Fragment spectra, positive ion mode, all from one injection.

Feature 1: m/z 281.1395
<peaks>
81.034 / 10 <C5H5O+>,
82.946 / 4,
83.050 / 8 <C5H7O+ (C10H14O4 lost)>,
85.029 / 10 <C4H5O2+ (C11H16O3 lost)>,
91.040 / 6 <C3H7O3+ (C12H14O2 lost)>,
99.045 / 6 <C5H7O2+ (C10H14O3 lost)>,
107.086 / 62 <C8H11+ (C7H10O5 lost)>,
111.044 / 9 <C6H7O2+ (C9H14O3 lost)>,
119.086 / 8 <C9H11+ (C6H10O5 lost)>,
129.055 / 8 <C6H9O3+ (C9H12O2 lost)>,
135.081 / 100 <C9H11O+ (C6H10O4 lost)>,
147.066 / 12 <C6H11O4+ (C9H10O lost)>,
246.800 / 3,
277.970 / 5
</peaks>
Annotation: The ion is C15H21O5+. Confidence 0.99. Retention 5.3 min.
Candidates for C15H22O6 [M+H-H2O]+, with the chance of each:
- Cc1ccc(C2OC(CO)C(O)C(C(O)CO)O2)cc1C (0.09)
- Cc1ccc(C2OCC(O)C(C(O)C(O)CO)O2)c(C)c1 (0.05)
- other (0.86)

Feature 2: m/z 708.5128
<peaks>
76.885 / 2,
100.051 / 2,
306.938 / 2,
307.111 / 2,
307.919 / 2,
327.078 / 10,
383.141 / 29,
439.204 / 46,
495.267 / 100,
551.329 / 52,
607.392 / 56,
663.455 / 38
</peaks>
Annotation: No confident match or formula. Retention 10.6 min.

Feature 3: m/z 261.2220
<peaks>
79.055 / 6 <C6H7+ (C12H22O lost)>,
81.071 / 13 <C6H9+ (C12H20O lost)>,
91.055 / 10 <C7H7+ (C11H22O lost)>,
93.071 / 11 <C7H9+ (C11H20O lost)>,
95.086 / 12 <C7H11+ (C11H18O lost)>,
105.071 / 9 <C8H9+ (C10H20O lost)>,
107.086 / 8 <C8H11+ (C10H18O lost)>,
109.102 / 6 <C8H13+ (C10H16O lost)>,
119.086 / 8 <C9H11+ (C9H18O lost)>,
121.102 / 10 <C9H13+ (C9H16O lost)>,
131.086 / 7 <C10H11+ (C8H18O lost)>,
135.117 / 9 <C10H15+ (C8H14O lost)>,
145.101 / 8 <C11H13+ (C7H16O lost)>,
147.117 / 12 <C11H15+ (C7H14O lost)>,
151.112 / 8 <C10H15O+ (C8H14 lost)>,
161.133 / 6 <C12H17+ (C6H12O lost)>,
163.112 / 34 <C11H15O+ (C7H14 lost)>,
173.133 / 8 <C13H17+ (C5H12O lost)>,
177.128 / 6 <C12H17O+ (C6H12 lost)>,
191.144 / 7 <C13H19O+ (C5H10 lost)>,
243.212 / 25 <C18H27+ (H2O lost)>,
261.222 / 100 <C18H29O+ (precursor)>
</peaks>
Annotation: The ion is C18H29O+. Confidence 1.00. Retention 5.0 min.

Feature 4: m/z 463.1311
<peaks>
90.977 / 2,
91.058 / 13 <C4H11S+>,
114.074 / 2,
149.045 / 14,
167.056 / 16,
209.012 / 2,
223.064 / 68,
225.043 / 62,
227.023 / 10,
267.001 / 2,
268.982 / 3,
281.051 / 18 <C16H11NO2S+•>,
283.031 / 10,
285.010 / 19,
297.083 / 6 <C20H10FN2+ (C3H12F2O3S lost)>,
299.062 / 100 <C16H13NO3S+•>,
307.367 / 2,
355.072 / 15 <C19H13F2N2OS+ (C4H9FO2 lost)>,
359.031 / 4 <C17H9F2N2O3S+ (C6H13F lost)>,
368.089 / 2,
388.251 / 2,
398.198 / 2
</peaks>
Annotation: [M+H-2H2O]+ of C23H25F3N2O5S; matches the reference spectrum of CC1CN(c2ccc(OC(F)(F)F)cc2)CC(C)N1S(=O)(=O)c1cccc2c1CC(C(=O)O)C2. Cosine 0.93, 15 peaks. Retention 7.8 min.

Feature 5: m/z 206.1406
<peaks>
83.061 / 16 <C4H7N2+ (C6H9N3 lost)>,
95.061 / 14 <C5H7N2+ (C5H9N3 lost)>,
97.077 / 21 <C5H9N2+ (C5H7N3 lost)>,
109.077 / 14 <C6H9N2+ (C4H7N3 lost)>,
110.072 / 22 <C5H8N3+ (C5H8N2 lost)>,
111.092 / 11 <C6H11N2+ (C4H5N3 lost)>,
112.088 / 30 <C5H10N3+ (C5H6N2 lost)>,
122.072 / 23 <C6H8N3+ (C4H8N2 lost)>,
123.093 / 24 <C7H11N2+ (C3H5N3 lost)>,
124.088 / 25 <C6H10N3+ (C4H6N2 lost)>,
136.087 / 13 <C7H10N3+ (C3H6N2 lost)>,
138.103 / 22 <C7H12N3+ (C3H4N2 lost)>,
148.087 / 33 <C8H10N3+ (C2H6N2 lost)>,
151.098 / 13 <C7H11N4+ (C3H5N lost)>,
163.098 / 32 <C8H11N4+ (C2H5N lost)>,
164.093 / 50 <C7H10N5+ (C3H6 lost)>,
164.119 / 15 <C9H14N3+ (CH2N2 lost)>,
165.078 / 13,
165.114 / 36 <C8H13N4+ (C2H3N lost)>,
189.114 / 50 <C10H13N4+ (NH3 lost)>,
191.143 / 29,
206.141 / 100 <C10H16N5+ (precursor)>
</peaks>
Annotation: The ion is C10H16N5+. Confidence 0.97. Retention 10.9 min.

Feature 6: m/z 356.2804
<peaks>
89.061 / 27,
90.977 / 2,
91.055 / 2,
93.071 / 9 <C7H9+>,
95.050 / 3,
103.055 / 2,
113.133 / 1,
121.065 / 70 <C8H9O+>,
133.086 / 17,
139.076 / 6 <C8H11O2+>,
147.081 / 4,
165.091 / 54 <C10H13O2+ (C10H25NO2 lost)>,
183.102 / 2,
209.117 / 4,
227.128 / 100 <C12H19O4+ (C8H19N lost)>,
233.191 / 1
</peaks>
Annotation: The ion is C20H38NO4+. Confidence 1.00. Retention 6.3 min.

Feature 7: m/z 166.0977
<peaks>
83.061 / 3,
84.045 / 2,
84.064 / 1,
107.061 / 3,
123.092 / 2,
124.087 / 100 <C6H10N3+ (C2H2O lost)>,
125.071 / 10 <C6H9N2O+ (C2H3N lost)>,
125.083 / 9,
148.087 / 2,
149.071 / 5 <C8H9N2O+ (NH3 lost)>,
149.082 / 2,
149.091 / 1,
166.098 / 31 <C8H12N3O+ (precursor)>
</peaks>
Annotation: Ion C8H12N3O+, likely [M+H]+ of C8H11N3O; structure open. Confidence 0.88. Retention 10.7 min.
Candidates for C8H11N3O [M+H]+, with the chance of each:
- N-(2,5-dimethylpyrimidin-4-yl)acetamide, CC(=O)Nc1nc(C)ncc1C (in silico) (0.09)
- CC(=O)Nc1cnc(C)nc1C (in silico) (0.04)
- CC(=O)Nc1nc(C)cnc1C (in silico) (0.04)
- other (0.83)

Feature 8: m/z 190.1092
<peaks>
80.050 / 12 <C5H6N+ (C4H6N4 lost)>,
81.045 / 8 <C4H5N2+ (C5H7N3 lost)>,
95.061 / 6 <C5H7N2+ (C4H5N3 lost)>,
107.061 / 13 <C6H7N2+ (C3H5N3 lost)>,
108.056 / 19 <C5H6N3+ (C4H6N2 lost)>,
110.072 / 15 <C5H8N3+ (C4H4N2 lost)>,
111.080 / 10,
122.072 / 23 <C6H8N3+ (C3H4N2 lost)>,
123.067 / 4 <C5H7N4+ (C4H5N lost)>,
124.087 / 13 <C6H10N3+ (C3H2N2 lost)>,
132.056 / 6 <C7H6N3+ (C2H6N2 lost)>,
134.072 / 5 <C7H8N3+ (C2H4N2 lost)>,
136.088 / 5 <C7H10N3+ (C2H2N2 lost)>,
140.082 / 4,
146.072 / 5 <C8H8N3+ (CH4N2 lost)>,
147.067 / 9 <C7H7N4+ (C2H5N lost)>,
148.087 / 23 <C8H10N3+ (CH2N2 lost)>,
149.082 / 100 <C7H9N4+ (C2H3N lost)>,
150.090 / 28 <C7H10N4+•>,
163.098 / 16 <C8H11N4+ (HCN lost)>,
173.083 / 22 <C9H9N4+ (NH3 lost)>,
190.110 / 83 <C9H12N5+ (precursor)>
</peaks>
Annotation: The ion is C9H12N5+. Confidence 0.99. Retention 11.0 min.

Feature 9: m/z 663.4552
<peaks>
76.891 / 2,
99.904 / 2,
163.977 / 1,
174.129 / 2,
180.890 / 1,
193.199 / 2,
214.122 / 2,
263.111 / 1,
264.953 / 2,
327.078 / 24,
369.301 / 2,
383.141 / 42,
423.356 / 2,
439.204 / 61 <C26H32O4P+>,
495.267 / 100 <C30H40O4P+ (C12H24 lost)>,
551.329 / 48 <C34H48O4P+ (C8H16 lost)>,
607.392 / 30 <C38H56O4P+ (C4H8 lost)>,
663.458 / 7 <C42H64O4P+ (precursor)>
</peaks>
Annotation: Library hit: Tris(2,4-di-tert-butylphenyl)phosphate; C42H63O4P; [M+H]+; CC(C)(C)c1ccc(OP(=O)(Oc2ccc(C(C)(C)C)cc2C(C)(C)C)Oc2ccc(C(C)(C)C)cc2C(C)(C)C)c(C(C)(C)C)c1. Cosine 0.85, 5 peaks. Retention 10.6 min.

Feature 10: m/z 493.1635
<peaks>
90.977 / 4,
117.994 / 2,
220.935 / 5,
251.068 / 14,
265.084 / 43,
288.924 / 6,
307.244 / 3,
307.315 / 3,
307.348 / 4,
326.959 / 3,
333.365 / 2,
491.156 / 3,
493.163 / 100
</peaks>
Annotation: Unassigned. Retention 5.8 min.

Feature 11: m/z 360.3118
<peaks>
92.071 / 60 <C3H10NO2+>,
98.906 / 1,
102.056 / 8 <C4H8NO2+>,
105.034 / 8 <C7H5O+>,
114.910 / 1,
128.071 / 5 <C6H10NO2+>,
163.075 / 11,
184.889 / 2,
237.958 / 1,
307.321 / 3,
307.352 / 2,
324.290 / 15 <C20H38NO2+ (2 H2O lost)>,
342.301 / 100 <C20H40NO3+ (H2O lost)>,
360.312 / 12 <C20H42NO4+ (precursor)>
</peaks>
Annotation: Ion C20H42NO4+, likely [M+H]+ of C20H41NO4; structure open. Confidence 0.98. Retention 6.5 min.

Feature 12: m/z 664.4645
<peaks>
87.045 / 22 <C4H7O2+>,
89.060 / 100 <C4H9O2+>,
121.065 / 24 <C8H9O+>,
131.071 / 8 <C6H11O3+>,
133.086 / 64 <C6H13O3+>,
135.081 / 3 <C9H11O+>,
147.081 / 13 <C10H11O+>,
149.097 / 6 <C10H13O+>,
163.112 / 4 <C11H15O+>,
165.091 / 15 <C10H13O2+>,
167.107 / 3,
175.097 / 5 <C8H15O4+>,
177.113 / 17 <C8H17O4+>,
191.107 / 4 <C12H15O2+>,
209.117 / 4 <C12H17O3+>,
233.190 / 32,
235.134 / 3,
259.206 / 4,
277.217 / 37 <C18H29O2+>,
321.243 / 7,
647.437 / 10,
664.466 / 8 <C34H66NO11+ (precursor)>
</peaks>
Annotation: Level 3: related to the [M+NH4]+ ion of Nonoxynol-9, CCCCCCCCCc1ccc(OCCOCCOCCOCCOCCOCCOCCOCCOCCO)cc1, with +CH2O (+30.0106 Da). That gives C34H62O11 ([M+NH4]+). Treat the relationship as a lead only. Retention 6.1 min.

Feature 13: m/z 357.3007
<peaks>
79.055 / 28,
81.071 / 75 <C6H9+>,
83.086 / 64 <C6H11+>,
85.102 / 13 <C6H13+>,
90.977 / 12,
93.071 / 36 <C7H9+>,
95.086 / 94 <C7H11+>,
97.066 / 19 <C6H9O+>,
97.102 / 70 <C7H13+>,
107.086 / 36 <C8H11+>,
109.102 / 57 <C8H13+>,
111.081 / 14 <C7H11O+>,
111.118 / 26 <C8H15+>,
121.102 / 96 <C9H13+>,
123.117 / 14 <C9H15+>,
135.117 / 81 <C10H15+>,
149.133 / 35 <C11H17+>,
163.148 / 21 <C12H19+ (C9H22O4 lost)>,
177.164 / 16 <C13H21+ (C8H20O4 lost)>,
247.242 / 91 <C18H31+ (C3H10O4 lost)>,
265.253 / 88 <C18H33O+ (C3H8O3 lost)>,
339.290 / 100 <C21H39O3+ (H2O lost)>
</peaks>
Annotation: C21H40O4, seen as [M+H]+: MG 18:1. Retention 8.4 min.

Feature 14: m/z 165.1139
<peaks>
81.046 / 8 <C4H5N2+ (C4H8N2 lost)>,
82.066 / 3 <C5H8N+ (C3H5N3 lost)>,
83.061 / 50 <C4H7N2+ (C4H6N2 lost)>,
85.076 / 4 <C4H9N2+ (C4H4N2 lost)>,
95.061 / 4 <C5H7N2+ (C3H6N2 lost)>,
97.077 / 8 <C5H9N2+ (C3H4N2 lost)>,
98.072 / 7 <C4H8N3+ (C4H5N lost)>,
107.061 / 15 <C6H7N2+ (C2H6N2 lost)>,
109.077 / 3 <C6H9N2+ (C2H4N2 lost)>,
110.072 / 3 <C5H8N3+ (C3H5N lost)>,
111.080 / 5,
111.092 / 3 <C6H11N2+ (C2H2N2 lost)>,
122.072 / 19 <C6H8N3+ (C2H5N lost)>,
123.067 / 6 <C5H7N4+ (C3H6 lost)>,
123.080 / 6 <C6H9N3+•>,
123.092 / 9 <C7H11N2+ (CH2N2 lost)>,
124.051 / 3,
124.087 / 49 <C6H10N3+ (C2H3N lost)>,
125.095 / 8,
138.103 / 9 <C7H12N3+ (HCN lost)>,
148.087 / 43 <C8H10N3+ (NH3 lost)>,
165.114 / 100 <C8H13N4+ (precursor)>
</peaks>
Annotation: The ion is C8H13N4+. Confidence 1.00. Retention 10.8 min.

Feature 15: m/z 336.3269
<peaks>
79.055 / 13 <C6H7+>,
81.071 / 84 <C6H9+>,
83.086 / 41 <C6H11+>,
93.071 / 24 <C7H9+>,
95.086 / 100 <C7H11+>,
97.102 / 51 <C7H13+>,
100.076 / 13 <C5H10NO+>,
107.086 / 17 <C8H11+>,
109.102 / 56 <C8H13+>,
111.117 / 21 <C8H15+>,
114.092 / 14 <C6H12NO+>,
121.102 / 21 <C9H13+>,
123.117 / 26 <C9H15+>,
125.097 / 13 <C8H13O+>,
133.102 / 26 <C10H13+>,
135.117 / 20 <C10H15+>,
147.117 / 19 <C11H15+ (C11H27NO lost)>,
149.133 / 17 <C11H17+ (C11H25NO lost)>,
161.133 / 16 <C12H17+ (C10H25NO lost)>,
301.289 / 37,
319.300 / 53,
336.327 / 26 <C22H42NO+ (precursor)>
</peaks>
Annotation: Ion C22H42NO+, likely [M+H]+ of C22H41NO; structure open. Confidence 0.95. Retention 7.5 min.

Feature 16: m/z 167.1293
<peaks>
82.066 / 2,
83.061 / 3,
84.082 / 2,
85.077 / 4 <C4H9N2+ (C4H6N2 lost)>,
95.061 / 2,
97.077 / 3,
98.072 / 3,
109.077 / 11 <C6H9N2+ (C2H6N2 lost)>,
110.072 / 2,
110.084 / 4,
111.092 / 5 <C6H11N2+ (C2H4N2 lost)>,
112.087 / 3,
123.092 / 2,
124.087 / 7 <C6H10N3+ (C2H5N lost)>,
125.083 / 100 <C5H9N4+ (C3H6 lost)>,
125.107 / 2,
126.066 / 2,
126.103 / 5 <C6H12N3+ (C2H3N lost)>,
138.102 / 2,
150.067 / 2,
150.103 / 18 <C8H12N3+ (NH3 lost)>,
167.129 / 18 <C8H15N4+ (precursor)>
</peaks>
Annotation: The ion is C8H15N4+. Confidence 1.00. Retention 11.0 min.

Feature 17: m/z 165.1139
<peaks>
76.877 / 1,
83.061 / 75 <C4H7N2+ (C4H6N2 lost)>,
107.061 / 61 <C6H7N2+ (C2H6N2 lost)>,
114.003 / 1,
122.072 / 2,
123.067 / 2,
123.092 / 3,
124.051 / 1,
124.087 / 53 <C6H10N3+ (C2H3N lost)>,
147.092 / 1,
148.087 / 91 <C8H10N3+ (NH3 lost)>,
165.114 / 100 <C8H13N4+ (precursor)>
</peaks>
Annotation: The ion is C8H13N4+. Confidence 1.00. Retention 9.9 min.

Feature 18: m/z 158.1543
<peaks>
76.894 / 1,
85.077 / 1,
87.056 / 22,
87.092 / 1,
97.077 / 2,
98.072 / 3,
99.056 / 3,
99.092 / 1,
100.076 / 3 <C5H10NO+ (C4H10 lost)>,
101.071 / 1,
102.092 / 41 <C5H12NO+ (C4H8 lost)>,
111.092 / 1,
112.088 / 2,
114.103 / 1,
116.083 / 2,
116.108 / 2 <C6H14NO+ (C3H6 lost)>,
125.095 / 1,
126.066 / 2,
128.014 / 1,
140.082 / 1,
141.102 / 3,
158.154 / 100 <C9H20NO+ (precursor)>
</peaks>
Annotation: Ion C9H20NO+, likely [M+H]+ of C9H19NO; structure open. Confidence 0.94. Retention 10.9 min.

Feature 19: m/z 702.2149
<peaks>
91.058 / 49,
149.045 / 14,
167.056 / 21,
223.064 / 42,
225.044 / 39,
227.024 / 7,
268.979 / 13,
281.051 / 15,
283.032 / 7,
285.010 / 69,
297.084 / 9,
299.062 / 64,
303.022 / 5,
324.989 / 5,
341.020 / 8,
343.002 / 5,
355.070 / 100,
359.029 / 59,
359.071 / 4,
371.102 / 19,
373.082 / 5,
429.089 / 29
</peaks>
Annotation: Unknown. Retention 10.7 min.

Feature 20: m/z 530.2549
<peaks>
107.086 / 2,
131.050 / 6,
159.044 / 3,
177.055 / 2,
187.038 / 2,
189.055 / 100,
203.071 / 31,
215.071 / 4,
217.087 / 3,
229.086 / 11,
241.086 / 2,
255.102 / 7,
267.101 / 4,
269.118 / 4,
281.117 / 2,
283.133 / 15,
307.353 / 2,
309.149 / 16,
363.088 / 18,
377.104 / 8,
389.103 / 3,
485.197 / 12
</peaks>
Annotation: Unknown. Retention 7.4 min.

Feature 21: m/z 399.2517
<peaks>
79.055 / 2,
83.086 / 24 <C6H11+>,
98.985 / 22 <H4O4P+>,
101.097 / 28 <C6H13O+>,
125.000 / 9 <C2H6O4P+>,
143.011 / 16 <C2H8O5P+>,
199.074 / 100 <C6H16O5P+>,
299.162 / 40,
307.378 / 4,
399.249 / 4 <C18H40O7P+ (precursor)>
</peaks>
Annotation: Putatively Tri(butoxyethyl)phosphate (C18H39O7P, [M+H]+): O(CCCC)CCOP(=O)(OCCOCCCC)OCCOCCCC. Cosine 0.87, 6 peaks. Retention 6.4 min.

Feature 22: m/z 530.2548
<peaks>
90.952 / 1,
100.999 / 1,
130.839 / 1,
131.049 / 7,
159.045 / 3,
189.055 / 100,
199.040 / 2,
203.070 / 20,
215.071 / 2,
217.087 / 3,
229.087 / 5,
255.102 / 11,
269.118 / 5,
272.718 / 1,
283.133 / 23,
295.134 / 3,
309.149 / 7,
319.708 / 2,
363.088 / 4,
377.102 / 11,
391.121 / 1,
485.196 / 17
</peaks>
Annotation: Unknown. Retention 6.8 min.

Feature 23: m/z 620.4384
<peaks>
87.045 / 17 <C4H7O2+>,
89.060 / 100 <C4H9O2+>,
93.070 / 3 <C7H9+>,
119.050 / 3 <C8H7O+>,
121.065 / 27 <C8H9O+>,
131.071 / 8 <C6H11O3+>,
133.086 / 59 <C6H13O3+>,
147.081 / 18 <C10H11O+>,
149.097 / 5 <C10H13O+>,
163.112 / 4 <C11H15O+>,
165.091 / 17 <C10H13O2+>,
177.113 / 17 <C8H17O4+>,
209.118 / 4 <C12H17O3+>,
221.139 / 4 <C10H21O5+>,
233.190 / 29 <C16H25O+>,
259.206 / 3 <C18H27O+>,
277.217 / 36 <C18H29O2+>,
277.245 / 3,
321.242 / 8,
491.285 / 6,
603.411 / 13 <C32H59O10+ (NH3 lost)>,
620.439 / 7 <C32H62NO10+ (precursor)>
</peaks>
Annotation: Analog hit: Nonoxynol-9 | CCCCCCCCCc1ccc(OCCOCCOCCOCCOCCOCCOCCOCCOCCO)cc1 | [M+NH4]+ | delta -14.0157 | -CH2. Ion C32H62NO10+, neutral C32H58O10. Most simply one CH2 fewer (demethylated form or lower homolog), position undetermined. The scaffold is a hypothesis. Retention 6.1 min.

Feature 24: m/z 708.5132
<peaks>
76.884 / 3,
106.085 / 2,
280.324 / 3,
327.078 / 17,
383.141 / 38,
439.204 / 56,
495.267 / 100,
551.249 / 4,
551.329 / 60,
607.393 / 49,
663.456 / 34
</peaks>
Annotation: No annotation. Retention 10.5 min.

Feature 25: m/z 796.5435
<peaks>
87.045 / 38 <C4H7O2+>,
89.060 / 100 <C4H9O2+>,
119.086 / 4 <C9H11+>,
121.065 / 17 <C8H9O+>,
131.071 / 12 <C6H11O3+>,
133.086 / 65 <C6H13O3+>,
147.081 / 17 <C10H11O+>,
149.096 / 7 <C10H13O+>,
165.091 / 13 <C10H13O2+>,
175.097 / 4,
177.112 / 15 <C8H17O4+>,
191.107 / 5 <C12H15O2+>,
221.139 / 4 <C10H21O5+>,
233.191 / 24 <C16H25O+>,
235.135 / 3,
277.217 / 36 <C18H29O2+>,
277.245 / 4,
307.350 / 4,
307.383 / 3,
321.243 / 4,
779.514 / 3,
796.535 / 5
</peaks>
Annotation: Ion C40H78NO14+, likely [M+NH4]+ of C40H74O14; structure open. Confidence 0.96. Retention 6.0 min.
Candidates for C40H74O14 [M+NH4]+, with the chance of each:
- Triton X-100.13, CC(C)(C)CC(C)(C)c1ccc(OCCOCCOCCOCCOCCOCCOCCOCCOCCOCCOCCOCCOCCO)cc1 (0.48)
- CCCCCCCCc1ccc(OCCOCCOCCOCCOCCOCCOCCOCCOCCOCCOCCOCCOCCO)cc1 (0.15)
- other (0.37)

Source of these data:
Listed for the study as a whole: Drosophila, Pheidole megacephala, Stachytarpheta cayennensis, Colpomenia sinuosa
Acquired on: Q Exactive
Latitude and longitude as deposited: 21.62 N, 158.02 W
Extract: methanol-water (7:3)
Method: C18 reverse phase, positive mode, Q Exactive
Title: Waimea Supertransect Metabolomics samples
